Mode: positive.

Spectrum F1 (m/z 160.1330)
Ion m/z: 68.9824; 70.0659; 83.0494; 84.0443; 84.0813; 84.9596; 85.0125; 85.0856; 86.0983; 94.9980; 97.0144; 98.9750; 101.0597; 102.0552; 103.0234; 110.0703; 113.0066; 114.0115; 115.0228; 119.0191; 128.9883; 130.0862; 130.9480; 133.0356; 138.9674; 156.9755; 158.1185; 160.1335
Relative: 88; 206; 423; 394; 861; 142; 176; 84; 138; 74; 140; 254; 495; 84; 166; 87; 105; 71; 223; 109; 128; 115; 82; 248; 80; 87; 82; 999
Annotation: The ion is C8H18NO2+. Retention 0.3 min.
Peak assignments: 160.1335 precursor | 130.0862 C6H12NO2+ (loss of C2H6) | 102.0552 C4H8NO2+ (loss of C4H10) | 101.0597 C5H9O2+ (loss of C3H9N) | 84.0813 C5H10N+ (loss of C3H8O2) | 84.0443 C4H6NO+ (loss of C4H12O) | 83.0494 C5H7O+ (loss of C3H11NO) | 70.0659 C4H8N+ (loss of C4H10O2)

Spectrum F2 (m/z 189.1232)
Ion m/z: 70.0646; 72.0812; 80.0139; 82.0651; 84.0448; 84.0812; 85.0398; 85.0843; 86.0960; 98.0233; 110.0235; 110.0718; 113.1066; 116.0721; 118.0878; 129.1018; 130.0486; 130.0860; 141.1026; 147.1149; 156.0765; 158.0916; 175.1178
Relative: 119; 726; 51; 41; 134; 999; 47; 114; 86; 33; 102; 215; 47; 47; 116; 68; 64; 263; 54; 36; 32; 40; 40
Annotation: Ion C8H17N2O3+, likely [M+H]+ of C8H16N2O3; structure open. Retention 0.4 min.
Ranked candidates for C8H16N2O3 [M+H]+: 0.36 N-alpha-acetyllysine, CC(=O)NC(CCCCN)C(=O)O | 0.64 not listed
Peak assignments: 141.1026 C7H13N2O+ (loss of CH4O2) | 130.0860 C6H12NO2+ (loss of C2H5NO) | 129.1018 C6H13N2O+ (loss of C2H4O2) | 113.1066 C6H13N2+ (loss of C2H4O3) | 86.0960 C5H12N+ | 85.0398 C3H5N2O+ | 84.0812 C5H10N+ | 84.0448 C4H6NO+ | 82.0651 C5H8N+ | 80.0139 C4H2NO+ | 72.0812 C4H10N+ | 70.0646 C4H8N+

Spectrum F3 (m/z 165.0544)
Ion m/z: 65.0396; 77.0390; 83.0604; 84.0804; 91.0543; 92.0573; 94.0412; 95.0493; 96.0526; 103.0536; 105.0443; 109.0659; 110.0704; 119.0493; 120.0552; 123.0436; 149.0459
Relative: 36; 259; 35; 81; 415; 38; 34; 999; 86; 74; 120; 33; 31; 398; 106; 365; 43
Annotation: The ion is C9H9O3+. Retention 0.4 min.
Peak assignments: 123.0436 C7H7O2+ (loss of C2H2O) | 119.0493 C8H7O+ (loss of CH2O2) | 103.0536 C8H7+ (loss of CH2O3) | 95.0493 C6H7O+ (loss of C3H2O2) | 91.0543 C7H7+ (loss of C2H2O3) | 77.0390 C6H5+ (loss of C3H4O3)

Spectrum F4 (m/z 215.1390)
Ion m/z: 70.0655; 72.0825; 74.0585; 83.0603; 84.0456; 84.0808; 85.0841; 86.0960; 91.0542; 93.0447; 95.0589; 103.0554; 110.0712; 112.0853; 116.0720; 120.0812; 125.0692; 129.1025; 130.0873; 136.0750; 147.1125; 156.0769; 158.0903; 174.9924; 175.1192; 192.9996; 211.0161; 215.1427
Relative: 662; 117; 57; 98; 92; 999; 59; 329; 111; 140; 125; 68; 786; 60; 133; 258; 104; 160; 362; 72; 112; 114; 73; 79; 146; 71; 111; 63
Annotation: The ion is C10H19N2O3+. Likely class: Carboxylic acids and derivatives. Retention 0.5 min.
Peak assignments: 147.1125 C6H15N2O2+ (loss of C4H4O) | 136.0750 C8H10NO+ (loss of C2H9NO2) | 129.1025 C6H13N2O+ (loss of C4H6O2) | 120.0812 C8H10N+ (loss of C2H9NO3) | 93.0447 C5H5N2+ | 91.0542 C7H7+ | 86.0960 C5H12N+ | 84.0808 C5H10N+ | 83.0603 C4H7N2+ | 70.0655 C4H8N+

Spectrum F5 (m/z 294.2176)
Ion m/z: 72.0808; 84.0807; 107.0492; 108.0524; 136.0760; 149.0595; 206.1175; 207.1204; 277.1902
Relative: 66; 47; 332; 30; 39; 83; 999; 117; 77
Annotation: Best ion formula, uncertain: C16H28N3O2+. Retention 0.5 min.
Peak assignments: 277.1902 C16H25N2O2+ (loss of NH3) | 206.1175 C12H16NO2+ (loss of C4H12N2) | 149.0595 C9H9O2+ | 107.0492 C7H7O+ | 84.0807 C5H10N+ | 72.0808 C4H10N+

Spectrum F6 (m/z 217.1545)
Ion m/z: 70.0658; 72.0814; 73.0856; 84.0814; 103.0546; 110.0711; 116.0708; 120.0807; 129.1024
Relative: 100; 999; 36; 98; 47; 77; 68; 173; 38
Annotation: Ion C10H21N2O3+, likely [M+H]+ of C10H20N2O3; structure open. Likely class: Carboxylic acids and derivatives. Retention 0.6 min.
Peak assignments: 120.0807 C8H10N+ (loss of C2H11NO3) | 116.0708 C5H10NO2+ | 103.0546 C8H7+ | 84.0814 C5H10N+ | 72.0814 C4H10N+ | 70.0658 C4H8N+

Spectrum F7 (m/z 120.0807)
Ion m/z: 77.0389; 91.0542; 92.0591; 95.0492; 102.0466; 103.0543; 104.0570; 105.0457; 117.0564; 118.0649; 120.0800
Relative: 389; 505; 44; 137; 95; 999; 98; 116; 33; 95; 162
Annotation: The ion is C8H10N+. Retention 0.6 min.
Peak assignments: 120.0800 precursor | 103.0543 C8H7+ (loss of NH3) | 91.0542 C7H7+ (loss of CH3N) | 77.0389 C6H5+ (loss of C2H5N)

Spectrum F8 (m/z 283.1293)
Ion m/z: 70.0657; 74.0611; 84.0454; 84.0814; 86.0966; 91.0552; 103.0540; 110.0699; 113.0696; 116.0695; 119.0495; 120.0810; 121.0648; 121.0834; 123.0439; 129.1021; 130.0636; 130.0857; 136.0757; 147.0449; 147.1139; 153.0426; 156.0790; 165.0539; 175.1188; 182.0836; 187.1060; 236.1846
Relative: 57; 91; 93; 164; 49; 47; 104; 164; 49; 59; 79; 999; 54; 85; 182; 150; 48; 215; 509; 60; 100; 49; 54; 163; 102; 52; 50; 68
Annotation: Ion C13H19N2O5+, likely [M+H]+ of C13H18N2O5; structure open. Likely class: Carboxylic acids and derivatives. Retention 0.6 min.
Ranked candidates for C13H18N2O5 [M+H]+: 0.47 Thr-Tyr, CC(O)C(N)C(=O)NC(Cc1ccc(O)cc1)C(=O)O | 0.03 CC(OC(=O)C(N)Cc1ccc(O)cc1)C(N)C(=O)O | 0.50 not listed
Peak assignments: 165.0539 C9H9O3+ | 147.0449 C9H7O2+ | 136.0757 C8H10NO+ | 130.0857 C6H12NO2+ | 129.1021 C6H13N2O+ | 123.0439 C7H7O2+ | 121.0648 C8H9O+ | 120.0810 C8H10N+ | 119.0495 C8H7O+ | 116.0695 C5H10NO2+ | 103.0540 C8H7+ | 86.0966 C5H12N+ | 84.0814 C5H10N+ | 70.0657 C4H8N+

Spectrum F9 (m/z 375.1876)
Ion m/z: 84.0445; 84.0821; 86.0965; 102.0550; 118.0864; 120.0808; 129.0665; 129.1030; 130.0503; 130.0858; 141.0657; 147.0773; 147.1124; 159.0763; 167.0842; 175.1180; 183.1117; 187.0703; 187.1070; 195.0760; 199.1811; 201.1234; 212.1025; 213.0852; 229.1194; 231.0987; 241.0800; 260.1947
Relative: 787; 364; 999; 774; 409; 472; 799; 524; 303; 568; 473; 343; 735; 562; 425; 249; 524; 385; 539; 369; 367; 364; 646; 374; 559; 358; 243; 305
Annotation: The ion is C15H27N4O7+. Another ion of the same compound would help confirm this. Retention 0.6 min.
Peak assignments: 212.1025 C9H14N3O3+ | 201.1234 C9H17N2O3+ | 199.1811 C11H23N2O+ | 195.0760 C9H11N2O3+ | 187.1070 C8H15N2O3+ | 187.0703 C7H11N2O4+ | 183.1117 C9H15N2O2+ | 175.1180 C6H15N4O2+ | 159.0763 C6H11N2O3+ | 147.1124 C6H15N2O2+ | 141.0657 C6H9N2O2+ | 130.0858 C6H12NO2+ | 130.0503 C5H8NO3+ | 129.1030 C6H13N2O+ | 129.0665 C5H9N2O2+ | 120.0808 C8H10N+ | 118.0864 C5H12NO2+ | 102.0550 C4H8NO2+ | 86.0965 C5H12N+ | 84.0445 C4H6NO+

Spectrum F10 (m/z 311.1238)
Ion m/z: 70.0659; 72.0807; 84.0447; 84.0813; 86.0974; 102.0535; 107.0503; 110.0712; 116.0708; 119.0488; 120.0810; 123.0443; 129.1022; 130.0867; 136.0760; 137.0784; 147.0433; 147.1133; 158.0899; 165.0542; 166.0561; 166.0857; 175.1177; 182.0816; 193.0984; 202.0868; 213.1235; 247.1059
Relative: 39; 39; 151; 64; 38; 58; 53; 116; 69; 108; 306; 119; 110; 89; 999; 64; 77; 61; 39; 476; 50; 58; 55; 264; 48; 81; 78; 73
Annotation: C14H18N2O6, seen as [M+H]+; assigned to Glutamyltyrosine, NC(CCC(=O)NC(Cc1ccc(O)cc1)C(=O)O)C(=O)O. Retention 0.6 min.
Ranked candidates for C14H18N2O6 [M+H]+: 0.91 Glutamyltyrosine, NC(CCC(=O)NC(Cc1ccc(O)cc1)C(=O)O)C(=O)O | 0.09 not listed
Peak assignments: 213.1235 C10H17N2O3+ (loss of C4H2O3) | 202.0868 C12H12NO2+ | 182.0816 C9H12NO3+ (piece *NC(Cc1ccc(O)cc1)C(=O)O) | 166.0857 C9H12NO2+ | 165.0542 C9H9O3+ (piece *C(Cc1ccc(O)cc1)C(=O)O) | 147.1133 C6H15N2O2+ | 147.0433 C9H7O2+ | 136.0760 C8H10NO+ tyrosine immonium | 130.0867 C6H12NO2+ | 129.1022 C6H13N2O+ | 123.0443 C7H7O2+ | 120.0810 C8H10N+ phenylalanine immonium | 119.0488 C8H7O+ | 116.0708 C5H10NO2+ | 84.0813 C5H10N+ | 84.0447 C4H6NO+

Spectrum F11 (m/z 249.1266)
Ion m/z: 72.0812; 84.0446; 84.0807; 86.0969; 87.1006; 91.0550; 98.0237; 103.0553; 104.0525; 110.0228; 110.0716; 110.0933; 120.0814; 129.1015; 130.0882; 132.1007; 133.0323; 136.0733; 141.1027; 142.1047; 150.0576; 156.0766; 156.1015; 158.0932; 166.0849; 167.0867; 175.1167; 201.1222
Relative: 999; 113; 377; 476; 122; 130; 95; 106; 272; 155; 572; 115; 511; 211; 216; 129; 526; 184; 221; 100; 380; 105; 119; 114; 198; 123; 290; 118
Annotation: Ion C10H21N2O3S+, likely [M+H]+ of C10H20N2O3S; structure open. Likely class: Carboxylic acids and derivatives. Retention 0.7 min.
Peak assignments: 201.1222 C9H17N2O3+ (loss of CH4S) | 156.1015 C8H14NO2+ (loss of C2H7NOS) | 150.0576 C5H12NO2S+ (loss of C5H9NO) | 141.1027 C7H13N2O+ | 133.0323 C5H9O2S+ | 129.1015 C6H13N2O+ | 120.0814 C8H10N+ | 110.0228 C5H4NO2+ | 104.0525 C4H10NS+ | 98.0237 C4H4NO2+ | 91.0550 C7H7+ | 86.0969 C5H12N+ | 84.0807 C5H10N+ | 84.0446 C4H6NO+ | 72.0812 C4H10N+

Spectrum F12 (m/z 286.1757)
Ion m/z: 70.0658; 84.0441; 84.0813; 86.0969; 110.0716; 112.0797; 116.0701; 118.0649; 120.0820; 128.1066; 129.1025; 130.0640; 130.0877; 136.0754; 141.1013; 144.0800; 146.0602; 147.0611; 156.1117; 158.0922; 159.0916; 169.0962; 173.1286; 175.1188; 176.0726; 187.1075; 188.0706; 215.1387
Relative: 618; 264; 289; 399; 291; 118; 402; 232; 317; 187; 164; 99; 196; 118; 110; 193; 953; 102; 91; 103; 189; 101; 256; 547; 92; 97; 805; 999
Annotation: The ion is C13H24N3O4+. Another ion of the same compound would help confirm this. Retention 0.7 min.
Peak assignments: 215.1387 C10H19N2O3+ (loss of C3H5NO) | 187.1075 C8H15N2O3+ (loss of C5H9NO) | 173.1286 C8H17N2O2+ | 169.0962 C8H13N2O2+ | 159.0916 C10H11N2+ | 158.0922 C6H12N3O2+ | 146.0602 C9H8NO+ | 144.0800 C10H10N+ | 141.1013 C7H13N2O+ | 136.0754 C8H10NO+ | 129.1025 C6H13N2O+ | 128.1066 C7H14NO+ | 118.0649 C8H8N+ | 116.0701 C5H10NO2+ | 110.0716 C5H8N3+ | 86.0969 C5H12N+ | 84.0813 C5H10N+ | 84.0441 C4H6NO+ | 70.0658 C4H8N+

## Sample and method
Organism or sample type: Mus musculus
MS platform: maXis
Preparation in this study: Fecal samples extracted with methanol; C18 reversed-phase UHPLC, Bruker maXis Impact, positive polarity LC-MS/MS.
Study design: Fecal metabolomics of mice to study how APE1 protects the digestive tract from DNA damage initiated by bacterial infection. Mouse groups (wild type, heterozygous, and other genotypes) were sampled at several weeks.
Extract: methanol
Method: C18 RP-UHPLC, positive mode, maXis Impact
Material: feces
Dataset: SEED Mouse Fecal
